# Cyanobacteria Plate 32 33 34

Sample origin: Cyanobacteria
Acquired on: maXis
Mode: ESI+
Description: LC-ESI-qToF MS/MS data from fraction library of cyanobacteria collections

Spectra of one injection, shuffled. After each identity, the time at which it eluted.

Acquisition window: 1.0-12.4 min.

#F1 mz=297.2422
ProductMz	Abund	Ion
141.1284	14
155.1068	15	C9H15O2+
167.1042	7
169.1578	22	C11H21O+
183.1376	100	C11H19O2+
251.2363	50	C17H31O+ loss of CH2O2
252.2383	9
261.2217	10	C18H29O+ loss of 2 H2O
279.2321	23	C18H31O2+ loss of H2O
297.2431	9	C18H33O3+ precursor
#F2 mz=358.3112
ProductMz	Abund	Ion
103.0545	4	C8H7+
105.0701	47	C8H9+
106.0738	5
121.1008	1
122.0967	8	C8H12N+
135.1150	1
148.0753	2
232.1650	1
358.3115	100	C24H40NO+ precursor
#F3 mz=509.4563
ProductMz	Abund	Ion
121.1009	9	C9H13+
135.1170	14	C10H15+
149.1326	13	C11H17+
163.1484	10	C12H19+
219.2097	30	C16H27+
237.2212	100	C16H29O+
238.2240	16
255.2307	50	C16H31O2+
473.4332	25	C32H57O2+ loss of 2 H2O
491.4464	12	C32H59O3+ loss of H2O
#F4 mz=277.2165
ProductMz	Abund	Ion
105.0704	14	C8H9+
107.0854	15	C8H11+
119.0839	11
135.1166	17	C10H15+
149.1324	23	C11H17+
163.1474	11	C12H19+
175.1470	9	C13H19+
207.1408	11
235.1696	9	C15H23O2+ loss of C3H6
277.2167	100	C18H29O2+ precursor
#F5 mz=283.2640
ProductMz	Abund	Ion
121.1011	22	C9H13+
135.1175	34	C10H15+
139.1123	27	C9H15O+
149.1321	35	C11H17+
153.1267	28	C10H17O+
163.1484	24
167.1419	23	C11H19O+
247.2427	100	C18H31+ loss of 2 H2O
248.2449	23
265.2528	50	C18H33O+ loss of H2O
#F6 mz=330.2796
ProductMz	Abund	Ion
103.0544	9	C8H7+
105.0698	56	C8H9+
106.0738	3
121.0994	4
122.0957	17	C8H12N+
148.0733	3
172.0967	3
232.1704	3	C15H22NO+ loss of C7H14
247.1825	3
330.2787	100	C22H36NO+ precursor
#F7 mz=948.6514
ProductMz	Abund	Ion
337.2520	22	C24H33O+
412.2852	100	C26H38NO3+
413.2857	35
430.2934	53
448.3053	19	C26H42NO5+
466.3179	39	C26H44NO6+
483.3400	28
488.2976	60
931.6218	34	C52H87N2O12+ loss of NH3
932.6328	26	C52H88N2O12+•
#F8 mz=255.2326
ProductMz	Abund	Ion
107.0854	20	C8H11+
135.1164	40	C10H15+
139.1121	31	C9H15O+
149.1324	51
153.1274	28	C10H17O+
163.1479	30
167.1435	27	C11H19O+ loss of C5H12O
177.1640	23	C13H21+ loss of C3H10O2
219.2114	100	C16H27+ loss of 2 H2O
237.2214	48	C16H29O+ loss of H2O
#F9 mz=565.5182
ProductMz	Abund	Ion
135.1172	12	C10H15+
149.1324	7	C11H17+
167.1424	6	C11H19O+
247.2420	23	C18H31+
265.2533	100	C18H33O+
266.2562	19
283.2640	42	C18H35O2+
284.2665	10
529.4984	13	C36H65O2+ loss of 2 H2O
547.5079	9	C36H67O3+ loss of H2O
#F10 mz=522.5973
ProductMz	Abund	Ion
270.3138	4	C18H40N+
298.3486	1	C20H44N+
520.4552	1
520.5896	2
522.5972	100	C36H76N+ precursor
#F11 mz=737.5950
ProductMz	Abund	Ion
301.2109	8
380.2916	100	C24H39NNaO+
381.2943	18
382.3015	10
734.5790	6
#F12 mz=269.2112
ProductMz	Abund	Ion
109.1018	13	C8H13+
135.1159	8	C10H15+
141.1276	23	C9H17O+
155.1066	100	C9H15O2+
156.1105	23
205.1942	17	C15H25+ loss of CH2O2 + H2O
223.2052	55	C15H27O+ loss of CH2O2
224.2105	14
251.1996	28	C16H27O2+ loss of H2O
269.2086	11	C16H29O3+ precursor
#F13 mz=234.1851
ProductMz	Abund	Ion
105.0330	31	C7H5O+
105.0694	2	C8H9+
106.0370	4
122.0602	3	C7H8NO+
131.0841	2
171.1188	2
178.1232	5	C11H16NO+ loss of C4H8
179.1277	5
234.1852	100	C15H24NO+ precursor
#F14 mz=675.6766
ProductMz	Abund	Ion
111.1178	5	C8H15+
135.1152	6
149.1322	3
254.2468	3
303.3043	4	C22H39+
321.3145	20	C22H41O+
338.1068	3
338.3431	100	C22H44NO+
339.3464	22
340.3507	4

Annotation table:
F1 (297.2422): The ion is C18H33O3+. (p = 0.99). Observed at 6.4 min.
F2 (358.3112): C24H40NO+; most likely C24H39NO as [M+H]+. No structure assigned. (p = 0.93). Observed at 8.7 min.
F3 (509.4563): The ion is C32H61O4+. Observed at 7.8 min.
F4 (277.2165): The ion is C18H29O2+. (p = 1.00). Observed at 6.9 min.
F5 (283.2640): The ion is C18H35O2+. (p = 1.00). Observed at 8.8 min.
F6 (330.2796): The ion is C22H36NO+. (p = 1.00). Observed at 7.7 min.
F7 (948.6514): The ion is C52H90N3O12+. This ion alone may not settle the call. Observed at 3.0 min.
F8 (255.2326): The ion is C16H31O2+. (p = 1.00). Observed at 7.8 min.
F9 (565.5182): The ion is C36H69O4+. Class: Fatty Acyls. Observed at 8.9 min.
F10 (522.5973): The ion is C36H76N+. Class: Organonitrogen compounds. (p = 0.99). Observed at 11.5 min.
F11 (737.5950): The ion is C48H78N2NaO2+. This ion alone may not settle the call. Observed at 8.7 min.
F12 (269.2112): The ion is C16H29O3+. Observed at 4.9 min.
F13 (234.1851): C15H24NO+; most likely C15H23NO as [M+H]+. No structure assigned. Class: Benzene and substituted derivatives. (p = 0.98). Observed at 4.5 min.
Ranked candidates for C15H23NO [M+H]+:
0.51 N,N-dibutylbenzamide, CCCCN(CCCC)C(=O)c1ccccc1
0.49 not listed
F14 (675.6766): The ion is C44H87N2O2+. (p = 0.99). Observed at 10.1 min.
